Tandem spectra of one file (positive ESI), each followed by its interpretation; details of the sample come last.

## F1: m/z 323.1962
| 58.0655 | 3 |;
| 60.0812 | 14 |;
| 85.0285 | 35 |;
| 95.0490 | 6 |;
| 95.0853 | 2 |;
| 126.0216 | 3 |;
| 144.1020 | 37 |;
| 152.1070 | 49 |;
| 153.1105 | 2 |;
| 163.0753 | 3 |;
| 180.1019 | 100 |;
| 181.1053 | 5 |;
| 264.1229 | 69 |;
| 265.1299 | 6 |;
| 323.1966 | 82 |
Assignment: Ion formula C17H27N2O4+; adduct and structure open. RT = 198 s.
Assigned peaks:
  60.0812 C3H10N+
  85.0285 C4H5O2+
  95.0490 C6H7O+
  144.1020 C7H14NO2+ (loss of C10H13NO2)
  152.1070 C9H14NO+ (loss of C8H13NO3)
  180.1019 C10H14NO2+ (loss of C7H13NO2)
  264.1229 C14H18NO4+ (loss of C3H9N)
  323.1966 C17H27N2O4+ (precursor)

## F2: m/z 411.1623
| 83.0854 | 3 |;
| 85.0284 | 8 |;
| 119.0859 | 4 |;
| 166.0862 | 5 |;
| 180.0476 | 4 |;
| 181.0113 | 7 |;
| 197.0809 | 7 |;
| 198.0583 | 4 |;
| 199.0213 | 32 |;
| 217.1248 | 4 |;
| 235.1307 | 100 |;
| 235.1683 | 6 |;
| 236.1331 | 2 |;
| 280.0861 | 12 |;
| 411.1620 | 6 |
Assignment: Ion C18H28NaO9+, likely [M+Na]+ of C18H28O9; structure open. RT = 200 s.
Assigned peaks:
  85.0284 C4H5O2+
  181.0113 C6H6NaO5+
  197.0809 C10H13O4+
  199.0213 C6H8NaO6+
  235.1307 C12H20NaO3+ (loss of C6H8O6)
  235.1683 C15H23O2+ (loss of C3H5NaO7)
  411.1620 C18H28NaO9+ (precursor)

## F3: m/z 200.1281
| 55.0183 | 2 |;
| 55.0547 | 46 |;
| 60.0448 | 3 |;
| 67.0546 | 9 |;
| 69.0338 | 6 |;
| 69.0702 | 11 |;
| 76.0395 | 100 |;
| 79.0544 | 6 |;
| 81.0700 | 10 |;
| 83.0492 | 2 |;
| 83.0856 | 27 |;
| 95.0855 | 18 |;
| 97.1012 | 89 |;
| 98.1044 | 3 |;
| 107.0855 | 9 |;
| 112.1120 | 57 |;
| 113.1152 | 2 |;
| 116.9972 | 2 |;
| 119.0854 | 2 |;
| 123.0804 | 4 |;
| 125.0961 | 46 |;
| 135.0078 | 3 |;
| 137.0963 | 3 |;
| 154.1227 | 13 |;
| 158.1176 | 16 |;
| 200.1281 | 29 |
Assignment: Level 3: related to the [M+H]+ ion of 3,4,5,6-Tetrahydrohippuric acid, O=C(O)C=NC(=O)C1CCCCC1, with +CH4 (+16.0313 Da). Ion C10H18NO3+, neutral C10H17NO3. Treat the relationship as a lead only. RT = 203 s.
Assigned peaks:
  55.0547 C4H7+ (loss of C6H11NO3)
  67.0546 C5H7+ (loss of C5H11NO3)
  76.0395 C2H6NO2+ (loss of C8H12O)
  79.0544 C6H7+ (loss of C4H11NO3)
  81.0700 C6H9+ (loss of C4H9NO3)
  83.0856 C6H11+ (loss of C4H7NO3)
  95.0855 C7H11+ (loss of C3H7NO3)
  97.1012 C7H13+ (loss of C3H5NO3)
  112.1120 C7H14N+ (loss of C3H4O3)
  125.0961 C8H13O+ (loss of C2H5NO2)
  154.1227 C9H16NO+ (loss of CH2O2)
  158.1176 C8H16NO2+ (loss of C2H2O)
  200.1281 C10H18NO3+ (precursor)

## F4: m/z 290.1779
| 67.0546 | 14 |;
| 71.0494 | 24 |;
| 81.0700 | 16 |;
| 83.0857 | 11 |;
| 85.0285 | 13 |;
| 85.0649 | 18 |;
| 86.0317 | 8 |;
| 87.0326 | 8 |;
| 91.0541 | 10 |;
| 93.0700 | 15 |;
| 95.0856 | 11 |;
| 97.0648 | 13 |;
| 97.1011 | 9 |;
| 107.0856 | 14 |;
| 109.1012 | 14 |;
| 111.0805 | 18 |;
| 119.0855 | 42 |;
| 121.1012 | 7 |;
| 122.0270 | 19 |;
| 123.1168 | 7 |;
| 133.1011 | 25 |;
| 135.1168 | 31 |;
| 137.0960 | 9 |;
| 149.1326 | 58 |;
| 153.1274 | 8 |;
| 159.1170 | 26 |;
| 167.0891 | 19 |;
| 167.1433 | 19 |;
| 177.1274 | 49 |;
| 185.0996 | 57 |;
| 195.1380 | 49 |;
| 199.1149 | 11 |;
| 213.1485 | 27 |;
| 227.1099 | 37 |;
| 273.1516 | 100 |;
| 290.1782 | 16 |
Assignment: Best ion formula, uncertain: C14H28NO3S+. RT = 204 s.
Assigned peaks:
  67.0546 C5H7+
  71.0494 C4H7O+
  81.0700 C6H9+
  83.0857 C6H11+
  85.0285 C4H5O2+
  85.0649 C5H9O+
  91.0541 C7H7+ (loss of C7H21NO3S)
  93.0700 C7H9+ (loss of C7H19NO3S)
  95.0856 C7H11+ (loss of C7H17NO3S)
  97.0648 C6H9O+ (loss of C8H19NO2S)
  97.1011 C7H13+ (loss of C7H15NO3S)
  107.0856 C8H11+ (loss of C6H17NO3S)
  109.1012 C8H13+ (loss of C6H15NO3S)
  111.0805 C7H11O+ (loss of C7H17NO2S)
  119.0855 C9H11+ (loss of C5H17NO3S)
  121.1012 C9H13+ (loss of C5H15NO3S)
  122.0270 C3H8NO2S+ (loss of C11H20O)
  123.1168 C9H15+ (loss of C5H13NO3S)
  133.1011 C10H13+ (loss of C4H15NO3S)
  135.1168 C10H15+ (loss of C4H13NO3S)
  137.0960 C9H13O+ (loss of C5H15NO2S)
  149.1326 C11H17+ (loss of C3H11NO3S)
  153.1274 C10H17O+ (loss of C4H11NO2S)
  159.1170 C12H15+ (loss of C2H13NO3S)
  167.1433 C11H19O+ (loss of C3H9NO2S)
  177.1274 C12H17O+ (loss of C2H11NO2S)
  185.0996 C10H17OS+ (loss of C4H11NO2)
  195.1380 C12H19O2+ (loss of C2H9NOS)
  199.1149 C11H19OS+ (loss of C3H9NO2)
  213.1485 C12H21O3+ (loss of C2H7NS)
  227.1099 C12H19O2S+ (loss of C2H9NO)
  273.1516 C14H25O3S+ (loss of NH3)
  290.1782 C14H28NO3S+ (precursor)

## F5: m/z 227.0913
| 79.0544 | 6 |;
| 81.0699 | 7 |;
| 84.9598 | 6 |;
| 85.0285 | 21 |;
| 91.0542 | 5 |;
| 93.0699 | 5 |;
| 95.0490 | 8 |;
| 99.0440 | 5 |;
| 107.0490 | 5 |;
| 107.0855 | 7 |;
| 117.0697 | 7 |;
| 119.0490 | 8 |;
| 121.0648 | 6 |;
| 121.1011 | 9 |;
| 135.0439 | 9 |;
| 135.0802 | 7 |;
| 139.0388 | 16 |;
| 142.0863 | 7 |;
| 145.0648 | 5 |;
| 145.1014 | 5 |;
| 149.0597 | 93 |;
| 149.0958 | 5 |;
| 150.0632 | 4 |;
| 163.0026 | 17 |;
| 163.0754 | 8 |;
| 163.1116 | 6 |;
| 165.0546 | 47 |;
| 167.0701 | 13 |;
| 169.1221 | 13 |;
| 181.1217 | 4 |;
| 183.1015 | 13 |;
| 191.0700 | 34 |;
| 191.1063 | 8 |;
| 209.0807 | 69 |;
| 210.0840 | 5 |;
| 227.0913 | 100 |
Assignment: Ion C11H15O5+, likely [M+H]+ of C11H14O5; structure open. RT = 208 s.
Assigned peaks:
  79.0544 C6H7+ (loss of C5H8O5)
  81.0699 C6H9+ (loss of C5H6O5)
  85.0285 C4H5O2+ (loss of C7H10O3)
  91.0542 C7H7+ (loss of C4H8O5)
  93.0699 C7H9+ (loss of C4H6O5)
  95.0490 C6H7O+ (loss of C5H8O4)
  99.0440 C5H7O2+ (loss of C6H8O3)
  107.0490 C7H7O+ (loss of C4H8O4)
  107.0855 C8H11+ (loss of C3H4O5)
  117.0697 C9H9+ (loss of C2H6O5)
  119.0490 C8H7O+ (loss of C3H8O4)
  121.0648 C8H9O+ (loss of C3H6O4)
  121.1011 C9H13+ (loss of C2H2O5)
  135.0439 C8H7O2+ (loss of C3H8O3)
  135.0802 C9H11O+ (loss of C2H4O4)
  139.0388 C7H7O3+ (loss of C4H8O2)
  145.0648 C10H9O+ (loss of CH6O4)
  149.0597 C9H9O2+ (loss of C2H6O3)
  149.0958 C10H13O+ (loss of CH2O4)
  163.0754 C10H11O2+ (loss of CH2O2 + H2O)
  165.0546 C9H9O3+ (loss of C2H6O2)
  167.0701 C9H11O3+ (loss of C2H4O2)
  183.1015 C10H15O3+ (loss of CO2)
  191.0700 C11H11O3+ (loss of 2 H2O)
  209.0807 C11H13O4+ (loss of H2O)
  227.0913 C11H15O5+ (precursor)

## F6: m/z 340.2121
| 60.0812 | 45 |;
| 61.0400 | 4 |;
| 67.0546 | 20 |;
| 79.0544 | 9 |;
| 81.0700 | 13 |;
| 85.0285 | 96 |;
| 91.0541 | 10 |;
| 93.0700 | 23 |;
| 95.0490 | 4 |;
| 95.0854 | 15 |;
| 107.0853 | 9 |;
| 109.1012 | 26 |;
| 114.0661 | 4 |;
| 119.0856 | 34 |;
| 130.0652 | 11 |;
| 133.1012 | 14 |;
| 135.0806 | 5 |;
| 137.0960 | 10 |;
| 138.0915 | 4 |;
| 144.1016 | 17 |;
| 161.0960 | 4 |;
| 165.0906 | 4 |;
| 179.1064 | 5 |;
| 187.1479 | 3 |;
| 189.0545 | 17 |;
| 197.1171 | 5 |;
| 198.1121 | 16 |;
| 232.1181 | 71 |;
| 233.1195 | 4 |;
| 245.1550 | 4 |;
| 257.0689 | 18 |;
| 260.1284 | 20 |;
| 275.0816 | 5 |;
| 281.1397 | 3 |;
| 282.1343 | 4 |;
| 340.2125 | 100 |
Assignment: acylcarnitine; CAR 11:3;O; C18H29NO5; [M+H]+. RT = 215 s.
Assigned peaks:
  60.0812 C3H10N+
  67.0546 C5H7+
  79.0544 C6H7+
  81.0700 C6H9+
  85.0285 C4H5O2+
  91.0541 C7H7+
  93.0700 C7H9+
  95.0490 C6H7O+
  95.0854 C7H11+
  107.0853 C8H11+
  109.1012 C8H13+
  119.0856 C9H11+
  130.0652 C9H8N+
  133.1012 C10H13+
  135.0806 C9H11O+
  137.0960 C9H13O+
  144.1016 C7H14NO2+ (loss of C11H16O3)
  161.0960 C11H13O+ (loss of C7H17NO4)
  179.1064 C11H15O2+ (loss of C7H15NO3)
  197.1171 C11H17O3+ (loss of C7H13NO2)
  198.1121 C10H16NO3+ (loss of C8H14O2)
  232.1181 C10H18NO5+ (loss of C8H12)
  260.1284 C15H18NO3+ (loss of C3H12O2)
  282.1343 C14H20NO5+ (loss of C4H10)
  340.2125 C18H30NO5+ (precursor)

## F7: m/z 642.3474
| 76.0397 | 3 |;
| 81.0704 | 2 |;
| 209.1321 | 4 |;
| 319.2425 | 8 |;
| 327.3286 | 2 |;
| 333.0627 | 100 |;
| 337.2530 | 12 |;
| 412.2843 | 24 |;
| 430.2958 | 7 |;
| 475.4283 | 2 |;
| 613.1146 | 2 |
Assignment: Ion C32H52NO12+, likely [M+H]+ of C32H51NO12; structure open. RT = 216 s.
Chance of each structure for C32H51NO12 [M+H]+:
  CC(CCC(=O)NCC(=O)O)C1CCC2C3C(O)CC4CC(OC5OC(C(=O)O)C(O)C(O)C5O)CCC4(C)C3CC(O)C12C: 0.43
  CC(CCC(=O)NCC(=O)O)C1CCC2C3CCC4CC(OC5OC(C(=O)O)C(O)C(O)C5O)CC(O)C4(C)C3CC(O)C12C: 0.09
  other: 0.48
Assigned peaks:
  319.2425 C24H31+
  333.0627 C19H11NO5+•
  337.2530 C24H33O+
  412.2843 C26H38NO3+
  430.2958 C26H40NO4+

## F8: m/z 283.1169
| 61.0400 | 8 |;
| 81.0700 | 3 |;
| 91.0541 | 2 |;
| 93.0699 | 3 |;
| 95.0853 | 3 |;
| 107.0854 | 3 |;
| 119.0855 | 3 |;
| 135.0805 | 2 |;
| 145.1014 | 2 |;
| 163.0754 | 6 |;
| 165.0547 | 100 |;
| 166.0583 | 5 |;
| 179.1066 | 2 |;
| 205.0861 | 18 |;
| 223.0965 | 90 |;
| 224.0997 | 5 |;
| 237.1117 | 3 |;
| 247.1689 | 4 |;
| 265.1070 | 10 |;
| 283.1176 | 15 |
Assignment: Best ion formula, uncertain: C14H19O6+. May be an in-source fragment. RT = 220 s.
Assigned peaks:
  163.0754 C10H11O2+ (loss of C4H8O4)
  165.0547 C9H9O3+ (loss of C5H10O3)
  205.0861 C12H13O3+ (loss of C2H6O3)
  223.0965 C12H15O4+ (loss of C2H4O2)
  265.1070 C14H17O5+ (loss of H2O)
  283.1176 C14H19O6+ (precursor)

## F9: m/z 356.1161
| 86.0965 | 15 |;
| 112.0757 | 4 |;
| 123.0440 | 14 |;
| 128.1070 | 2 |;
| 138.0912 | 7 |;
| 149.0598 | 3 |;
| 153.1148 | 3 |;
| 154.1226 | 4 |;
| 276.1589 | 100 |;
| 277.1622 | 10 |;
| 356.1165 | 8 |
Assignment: Ion C16H22NO6S+, likely [M+H]+ of C16H21NO6S; structure open. Likely class: Organic sulfuric acids and derivatives. RT = 221 s.
Chance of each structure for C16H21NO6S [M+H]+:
  O=C(C=CCCc1ccc(OS(=O)(=O)O)c(O)c1)N1CCCCC1 (in silico): 0.09
  O=C(C=CCCc1ccc(O)c(OS(=O)(=O)O)c1)N1CCCCC1 (in silico): 0.06
  other: 0.85
Assigned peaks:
  86.0965 C5H12N+
  112.0757 C6H10NO+
  123.0440 C7H7O2+
  138.0912 C8H12NO+
  276.1589 C16H22NO3+ (loss of SO3)
  356.1165 C16H22NO6S+ (precursor)

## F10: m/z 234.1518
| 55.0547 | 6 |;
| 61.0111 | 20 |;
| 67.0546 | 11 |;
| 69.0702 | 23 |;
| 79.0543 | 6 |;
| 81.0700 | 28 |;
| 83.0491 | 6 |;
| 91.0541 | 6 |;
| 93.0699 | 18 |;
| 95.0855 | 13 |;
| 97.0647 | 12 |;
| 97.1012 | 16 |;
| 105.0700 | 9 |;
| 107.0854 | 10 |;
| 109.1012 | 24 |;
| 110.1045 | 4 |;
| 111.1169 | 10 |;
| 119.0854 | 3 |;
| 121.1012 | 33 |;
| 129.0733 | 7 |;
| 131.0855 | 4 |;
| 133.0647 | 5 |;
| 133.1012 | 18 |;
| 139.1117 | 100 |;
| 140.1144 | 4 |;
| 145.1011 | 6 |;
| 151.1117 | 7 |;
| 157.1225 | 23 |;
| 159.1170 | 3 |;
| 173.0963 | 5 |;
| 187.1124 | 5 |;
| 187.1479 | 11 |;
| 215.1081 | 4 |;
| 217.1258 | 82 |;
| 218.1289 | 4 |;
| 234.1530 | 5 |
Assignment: Best ion formula, uncertain: C11H24NO2S+. RT = 223 s.
Assigned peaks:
  55.0547 C4H7+ (loss of C7H17NO2S)
  61.0111 C2H5S+ (loss of C9H19NO2)
  67.0546 C5H7+ (loss of C6H17NO2S)
  69.0702 C5H9+ (loss of C6H15NO2S)
  79.0543 C6H7+ (loss of C5H17NO2S)
  81.0700 C6H9+ (loss of C5H15NO2S)
  83.0491 C5H7O+ (loss of C6H17NOS)
  91.0541 C7H7+ (loss of C4H17NO2S)
  93.0699 C7H9+ (loss of C4H15NO2S)
  95.0855 C7H11+ (loss of C4H13NO2S)
  97.0647 C6H9O+ (loss of C5H15NOS)
  97.1012 C7H13+ (loss of C4H11NO2S)
  105.0700 C8H9+ (loss of C3H15NO2S)
  107.0854 C8H11+ (loss of C3H13NO2S)
  109.1012 C8H13+ (loss of C3H11NO2S)
  111.1169 C8H15+ (loss of C3H9NO2S)
  121.1012 C9H13+ (loss of C2H11NO2S)
  129.0733 C7H13S+ (loss of C4H11NO2)
  133.1012 C10H13+ (loss of CH11NO2S)
  139.1117 C9H15O+ (loss of C2H9NOS)
  151.1117 C10H15O+ (loss of CH9NOS)
  157.1225 C9H17O2+ (loss of C2H7NS)
  217.1258 C11H21O2S+ (loss of NH3)
  234.1530 C11H24NO2S+ (precursor)

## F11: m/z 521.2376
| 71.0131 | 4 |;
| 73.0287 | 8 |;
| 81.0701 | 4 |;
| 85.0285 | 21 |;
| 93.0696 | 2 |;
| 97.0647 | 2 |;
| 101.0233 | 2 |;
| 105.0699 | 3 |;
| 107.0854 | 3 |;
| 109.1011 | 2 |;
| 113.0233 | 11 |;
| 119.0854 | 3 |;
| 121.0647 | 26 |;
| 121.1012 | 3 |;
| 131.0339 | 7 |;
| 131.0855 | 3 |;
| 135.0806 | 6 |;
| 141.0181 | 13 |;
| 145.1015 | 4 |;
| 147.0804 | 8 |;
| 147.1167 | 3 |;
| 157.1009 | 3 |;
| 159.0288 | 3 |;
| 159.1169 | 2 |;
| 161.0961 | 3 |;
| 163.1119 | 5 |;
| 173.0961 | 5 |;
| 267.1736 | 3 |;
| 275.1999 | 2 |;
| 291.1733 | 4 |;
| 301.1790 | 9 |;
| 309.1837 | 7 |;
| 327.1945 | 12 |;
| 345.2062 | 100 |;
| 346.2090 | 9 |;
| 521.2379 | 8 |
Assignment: Ion C27H37O10+, likely [M+H]+ of C27H36O10; structure open. Likely class: Steroids and steroid derivatives. RT = 227 s.
Chance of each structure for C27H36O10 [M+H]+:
  CC12CCC(=O)C=C1CCC1C2C(=O)CC2(C)C(C(=O)COC3OC(C(=O)O)C(O)C(O)C3O)CCC12 (in silico): 0.09
  CC12CCC(=O)C=C1C(=O)CC1C2CCC2(C)C(C(=O)COC3OC(C(=O)O)C(O)C(O)C3O)CCC12: 0.03
  CC12CCC(=O)C=C1CCC1C2C(=O)CC2(C)C(C(=O)COC(=O)C(O)C(O)C(O)C(O)C=O)CCC12 (in silico): 0.03
  other: 0.85
Assigned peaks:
  71.0131 C3H3O2+
  73.0287 C3H5O2+
  85.0285 C4H5O2+
  113.0233 C5H5O3+
  121.0647 C8H9O+
  131.0339 C5H7O4+
  135.0806 C9H11O+
  141.0181 C6H5O4+
  147.0804 C10H11O+
  163.1119 C11H15O+
  173.0961 C12H13O+
  301.1790 C19H25O3+
  309.1837 C21H25O2+
  327.1945 C21H27O3+ (loss of C6H10O7)
  345.2062 C21H29O4+ (loss of C6H8O6)
  521.2379 C27H37O10+ (precursor)

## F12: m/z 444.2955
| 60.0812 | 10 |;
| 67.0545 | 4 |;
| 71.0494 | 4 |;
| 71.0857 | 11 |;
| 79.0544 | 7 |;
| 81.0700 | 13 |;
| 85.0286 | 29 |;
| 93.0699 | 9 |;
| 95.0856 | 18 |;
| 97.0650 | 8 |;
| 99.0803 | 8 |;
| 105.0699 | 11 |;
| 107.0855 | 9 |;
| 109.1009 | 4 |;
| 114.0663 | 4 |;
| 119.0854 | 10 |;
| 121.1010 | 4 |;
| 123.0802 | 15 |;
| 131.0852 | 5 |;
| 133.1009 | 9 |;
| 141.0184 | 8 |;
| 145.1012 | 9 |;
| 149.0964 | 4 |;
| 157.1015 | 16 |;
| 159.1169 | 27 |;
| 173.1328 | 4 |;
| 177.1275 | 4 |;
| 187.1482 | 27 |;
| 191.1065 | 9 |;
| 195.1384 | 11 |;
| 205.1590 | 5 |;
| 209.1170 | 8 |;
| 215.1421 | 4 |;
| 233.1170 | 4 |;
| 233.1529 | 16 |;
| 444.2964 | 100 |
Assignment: Ion formula C23H42NO7+; adduct and structure open. RT = 228 s.
Assigned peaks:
  60.0812 C3H10N+
  67.0545 C5H7+
  71.0494 C4H7O+
  71.0857 C5H11+
  79.0544 C6H7+
  81.0700 C6H9+
  85.0286 C4H5O2+
  93.0699 C7H9+
  95.0856 C7H11+
  97.0650 C6H9O+
  99.0803 C6H11O+
  105.0699 C8H9+
  107.0855 C8H11+
  109.1009 C8H13+
  119.0854 C9H11+
  121.1010 C9H13+
  123.0802 C8H11O+
  131.0852 C10H11+
  133.1009 C10H13+
  141.0184 C6H5O4+
  145.1012 C11H13+
  149.0964 C10H13O+
  157.1015 C12H13+
  159.1169 C12H15+
  173.1328 C13H17+
  177.1275 C12H17O+
  187.1482 C14H19+
  191.1065 C12H15O2+
  195.1384 C12H19O2+
  205.1590 C14H21O+
  209.1170 C12H17O3+
  215.1421 C15H19O+
  233.1170 C14H17O3+
  233.1529 C15H21O2+
  444.2964 C23H42NO7+ (precursor)

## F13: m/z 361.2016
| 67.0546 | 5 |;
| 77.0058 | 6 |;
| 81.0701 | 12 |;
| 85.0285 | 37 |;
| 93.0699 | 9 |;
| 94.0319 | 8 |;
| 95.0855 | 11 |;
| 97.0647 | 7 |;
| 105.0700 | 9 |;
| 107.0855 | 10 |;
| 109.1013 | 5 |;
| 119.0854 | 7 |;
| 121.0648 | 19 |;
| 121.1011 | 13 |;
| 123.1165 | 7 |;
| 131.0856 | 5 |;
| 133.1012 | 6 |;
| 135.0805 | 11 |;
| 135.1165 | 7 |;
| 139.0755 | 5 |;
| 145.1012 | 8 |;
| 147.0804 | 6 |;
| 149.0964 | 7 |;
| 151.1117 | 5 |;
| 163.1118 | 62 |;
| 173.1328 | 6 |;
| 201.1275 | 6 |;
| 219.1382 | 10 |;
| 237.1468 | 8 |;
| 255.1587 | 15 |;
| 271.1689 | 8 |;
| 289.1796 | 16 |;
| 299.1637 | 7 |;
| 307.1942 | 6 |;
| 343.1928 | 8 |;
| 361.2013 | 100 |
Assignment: Ion C21H29O5+, likely [M+H]+ of C21H28O5; structure open. RT = 234 s.
Chance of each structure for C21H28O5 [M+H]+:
  Cortisone, CC12CCC(=O)C=C1CCC1C2C(=O)CC2(C)C1CCC2(O)C(=O)CO: 0.32
  CC12CCC(=O)C=C1CCC1C2C(=O)CC2(C)C(C(=O)CO)CCC12O: 0.05
  CC(=O)C1CCC2C3CCC4=CC(=O)C(O)(O)CC4(C)C3C(=O)CC12C: 0.05
  other: 0.58
Assigned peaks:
  67.0546 C5H7+
  81.0701 C6H9+
  85.0285 C4H5O2+
  93.0699 C7H9+
  95.0855 C7H11+
  97.0647 C6H9O+
  105.0700 C8H9+
  107.0855 C8H11+
  109.1013 C8H13+
  119.0854 C9H11+
  121.0648 C8H9O+
  121.1011 C9H13+
  123.1165 C9H15+
  131.0856 C10H11+
  133.1012 C10H13+
  135.0805 C9H11O+
  135.1165 C10H15+
  139.0755 C8H11O2+
  145.1012 C11H13+
  147.0804 C10H11O+
  149.0964 C10H13O+
  151.1117 C10H15O+
  163.1118 C11H15O+ (loss of C10H14O4)
  173.1328 C13H17+ (loss of C8H12O5)
  201.1275 C14H17O+ (loss of C7H12O4)
  219.1382 C14H19O2+ (loss of C7H10O3)
  255.1587 C14H23O4+ (loss of C7H6O)
  271.1689 C18H23O2+ (loss of C3H6O3)
  289.1796 C18H25O3+ (loss of C3H4O2)
  299.1637 C19H23O3+ (loss of C2H6O2)
  361.2013 C21H29O5+ (precursor)

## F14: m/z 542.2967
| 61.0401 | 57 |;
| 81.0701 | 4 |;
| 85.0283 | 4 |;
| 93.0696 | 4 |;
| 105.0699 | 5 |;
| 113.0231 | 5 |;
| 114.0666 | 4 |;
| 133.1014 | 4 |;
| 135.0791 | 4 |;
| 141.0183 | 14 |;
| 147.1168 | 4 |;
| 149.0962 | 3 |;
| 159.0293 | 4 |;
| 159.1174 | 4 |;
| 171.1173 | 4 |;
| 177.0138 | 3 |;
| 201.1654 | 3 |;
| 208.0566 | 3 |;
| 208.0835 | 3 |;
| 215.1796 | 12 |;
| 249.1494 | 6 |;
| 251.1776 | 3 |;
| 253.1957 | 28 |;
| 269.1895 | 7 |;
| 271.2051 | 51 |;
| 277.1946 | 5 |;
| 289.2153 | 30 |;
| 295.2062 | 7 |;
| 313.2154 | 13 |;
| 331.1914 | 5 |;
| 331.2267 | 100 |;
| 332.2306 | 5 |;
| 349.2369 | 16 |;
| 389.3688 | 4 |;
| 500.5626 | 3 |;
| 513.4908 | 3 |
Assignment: Ion C27H44NO10+, likely [M+NH4]+ of C27H40O10; structure open. RT = 244 s.
Chance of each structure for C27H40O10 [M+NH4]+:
  CC12CC(=O)C3C(CCC4CC(O)CCC43C)C1CCC2C(=O)COC1OC(C(=O)O)C(O)C(O)C1O: 0.07
  CC12CC(=O)C3C(CCC4CC(OC5OC(C(=O)O)C(O)C(O)C5O)CCC43C)C1CCC2C(=O)CO: 0.06
  other: 0.87
Assigned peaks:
  81.0701 C6H9+
  85.0283 C4H5O2+
  105.0699 C8H9+
  113.0231 C5H5O3+
  141.0183 C6H5O4+
  159.1174 C12H15+
  171.1173 C13H15+
  215.1796 C16H23+
  249.1494 C15H21O3+
  253.1957 C19H25+
  269.1895 C19H25O+
  271.2051 C19H27O+
  277.1946 C21H25+
  289.2153 C19H29O2+
  295.2062 C21H27O+
  313.2154 C21H29O2+
  331.1914 C20H27O4+
  331.2267 C21H31O3+
  349.2369 C21H33O4+ (loss of C6H11NO6)

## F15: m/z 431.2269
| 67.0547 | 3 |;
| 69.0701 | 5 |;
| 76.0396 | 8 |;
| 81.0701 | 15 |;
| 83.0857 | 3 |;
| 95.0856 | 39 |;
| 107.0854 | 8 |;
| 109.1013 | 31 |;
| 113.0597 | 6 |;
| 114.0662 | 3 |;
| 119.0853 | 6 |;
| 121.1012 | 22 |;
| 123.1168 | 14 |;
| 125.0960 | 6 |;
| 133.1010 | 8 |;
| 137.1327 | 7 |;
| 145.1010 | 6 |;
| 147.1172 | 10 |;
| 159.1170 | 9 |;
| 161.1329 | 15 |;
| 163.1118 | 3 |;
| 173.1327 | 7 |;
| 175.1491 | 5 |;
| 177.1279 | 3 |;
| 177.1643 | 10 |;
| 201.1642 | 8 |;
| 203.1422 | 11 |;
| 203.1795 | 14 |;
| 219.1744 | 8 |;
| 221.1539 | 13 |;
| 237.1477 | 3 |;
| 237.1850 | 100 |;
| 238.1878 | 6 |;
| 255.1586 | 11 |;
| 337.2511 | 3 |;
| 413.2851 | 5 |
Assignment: Ion formula C21H35O9+; adduct and structure open. RT = 244 s.
Assigned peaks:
  69.0701 C5H9+
  81.0701 C6H9+
  95.0856 C7H11+
  107.0854 C8H11+
  109.1013 C8H13+
  113.0597 C6H9O2+
  119.0853 C9H11+
  121.1012 C9H13+
  123.1168 C9H15+
  125.0960 C8H13O+
  133.1010 C10H13+
  137.1327 C10H17+
  145.1010 C11H13+
  147.1172 C11H15+
  159.1170 C12H15+
  161.1329 C12H17+
  173.1327 C13H17+
  175.1491 C13H19+
  177.1643 C13H21+
  201.1642 C15H21+
  203.1422 C14H19O+
  203.1795 C15H23+
  219.1744 C15H23O+
  221.1539 C14H21O2+
  237.1850 C15H25O2+ (loss of C6H10O7)
  255.1586 C14H23O4+ (loss of C7H12O5)

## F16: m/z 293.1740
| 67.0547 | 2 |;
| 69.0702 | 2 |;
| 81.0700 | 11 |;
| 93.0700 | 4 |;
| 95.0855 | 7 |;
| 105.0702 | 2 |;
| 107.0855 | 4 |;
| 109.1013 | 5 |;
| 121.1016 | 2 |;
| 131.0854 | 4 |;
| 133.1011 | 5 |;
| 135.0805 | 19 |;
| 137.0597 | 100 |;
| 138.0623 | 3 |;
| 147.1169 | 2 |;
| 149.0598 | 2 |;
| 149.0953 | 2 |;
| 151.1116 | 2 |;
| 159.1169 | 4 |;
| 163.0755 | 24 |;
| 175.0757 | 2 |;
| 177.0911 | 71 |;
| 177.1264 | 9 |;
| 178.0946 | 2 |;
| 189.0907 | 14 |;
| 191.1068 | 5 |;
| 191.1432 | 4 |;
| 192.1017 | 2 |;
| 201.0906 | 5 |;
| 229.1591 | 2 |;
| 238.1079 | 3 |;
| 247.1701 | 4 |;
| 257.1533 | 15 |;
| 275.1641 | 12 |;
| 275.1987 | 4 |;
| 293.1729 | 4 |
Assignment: Ion formula C17H25O4+; adduct and structure open. RT = 245 s.
Assigned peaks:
  81.0700 C6H9+
  93.0700 C7H9+
  95.0855 C7H11+ (loss of C10H14O4)
  107.0855 C8H11+ (loss of C9H14O4)
  109.1013 C8H13+ (loss of C9H12O4)
  131.0854 C10H11+ (loss of C7H14O4)
  133.1011 C10H13+ (loss of C7H12O4)
  135.0805 C9H11O+ (loss of C8H14O3)
  137.0597 C8H9O2+ (loss of C9H16O2)
  159.1169 C12H15+ (loss of C5H10O4)
  163.0755 C10H11O2+ (loss of C7H14O2)
  177.0911 C11H13O2+ (loss of C6H12O2)
  177.1264 C12H17O+ (loss of C5H8O3)
  189.0907 C12H13O2+ (loss of C5H12O2)
  191.1068 C12H15O2+ (loss of C5H10O2)
  191.1432 C13H19O+ (loss of C4H6O3)
  247.1701 C16H23O2+ (loss of CH2O2)
  257.1533 C17H21O2+ (loss of 2 H2O)
  275.1641 C17H23O3+ (loss of H2O)
  293.1729 C17H25O4+ (precursor)

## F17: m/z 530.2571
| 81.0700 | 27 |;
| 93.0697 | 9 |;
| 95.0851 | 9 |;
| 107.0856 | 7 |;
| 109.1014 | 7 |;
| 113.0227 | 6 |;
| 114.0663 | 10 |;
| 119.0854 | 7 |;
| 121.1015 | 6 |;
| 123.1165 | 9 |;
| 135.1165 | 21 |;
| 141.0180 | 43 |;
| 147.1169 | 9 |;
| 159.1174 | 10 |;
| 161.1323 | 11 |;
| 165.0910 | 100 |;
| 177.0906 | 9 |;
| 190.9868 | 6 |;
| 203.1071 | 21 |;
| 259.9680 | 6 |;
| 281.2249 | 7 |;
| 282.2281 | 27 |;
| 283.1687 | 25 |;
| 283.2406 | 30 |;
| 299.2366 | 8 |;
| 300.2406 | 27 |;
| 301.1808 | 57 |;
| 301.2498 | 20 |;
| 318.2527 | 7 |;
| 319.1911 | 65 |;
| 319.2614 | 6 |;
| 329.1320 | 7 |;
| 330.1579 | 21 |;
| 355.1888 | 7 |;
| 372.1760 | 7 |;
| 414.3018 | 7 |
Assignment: Ion C25H40NO11+, likely [M+NH4]+ of C25H36O11; structure open. RT = 261 s.
Assigned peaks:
  81.0700 C6H9+
  93.0697 C7H9+
  95.0851 C7H11+
  107.0856 C8H11+
  109.1014 C8H13+
  113.0227 C5H5O3+
  119.0854 C9H11+
  121.1015 C9H13+
  123.1165 C9H15+
  135.1165 C10H15+
  141.0180 C6H5O4+
  147.1169 C11H15+
  159.1174 C12H15+
  161.1323 C12H17+
  165.0910 C10H13O2+
  177.0906 C11H13O2+
  203.1071 C13H15O2+
  281.2249 C21H29+
  283.1687 C19H23O2+
  283.2406 C21H31+
  299.2366 C21H31O+
  301.1808 C19H25O3+
  319.1911 C19H27O4+
  355.1888 C22H27O4+ (loss of C3H13NO7)

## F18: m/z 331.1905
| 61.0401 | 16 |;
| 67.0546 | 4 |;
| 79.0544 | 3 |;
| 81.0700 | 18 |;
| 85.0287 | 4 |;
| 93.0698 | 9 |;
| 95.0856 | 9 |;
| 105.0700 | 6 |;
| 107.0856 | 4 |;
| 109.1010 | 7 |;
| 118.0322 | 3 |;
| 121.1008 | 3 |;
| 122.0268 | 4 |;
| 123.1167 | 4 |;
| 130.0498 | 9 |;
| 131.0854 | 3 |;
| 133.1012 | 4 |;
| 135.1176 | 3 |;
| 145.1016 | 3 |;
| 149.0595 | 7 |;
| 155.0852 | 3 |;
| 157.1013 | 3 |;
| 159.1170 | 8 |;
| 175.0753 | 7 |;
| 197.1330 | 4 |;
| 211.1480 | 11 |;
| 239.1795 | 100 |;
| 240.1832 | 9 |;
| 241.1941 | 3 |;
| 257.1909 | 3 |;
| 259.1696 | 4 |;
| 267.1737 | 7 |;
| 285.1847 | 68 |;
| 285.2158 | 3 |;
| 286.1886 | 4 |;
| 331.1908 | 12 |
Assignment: Ion formula C20H27O4+; adduct and structure open. RT = 265 s.
Assigned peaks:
  81.0700 C6H9+
  85.0287 C4H5O2+
  93.0698 C7H9+
  95.0856 C7H11+
  105.0700 C8H9+
  109.1010 C8H13+
  133.1012 C10H13+ (loss of C10H14O4)
  149.0595 C9H9O2+ (loss of C11H18O2)
  159.1170 C12H15+ (loss of C8H12O4)
  175.0753 C11H11O2+ (loss of C9H16O2)
  211.1480 C16H19+ (loss of C4H8O4)
  239.1795 C18H23+ (loss of C2H4O4)
  267.1737 C19H23O+ (loss of CH2O2 + H2O)
  285.1847 C19H25O2+ (loss of CH2O2)
  331.1908 C20H27O4+ (precursor)

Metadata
Source: Homo sapiens
Instrument: Q Exactive
Material: urine
Method: C18 RP-UHPLC, positive mode, Q Exactive
Project: IIN - Seed Urine Data
Accession: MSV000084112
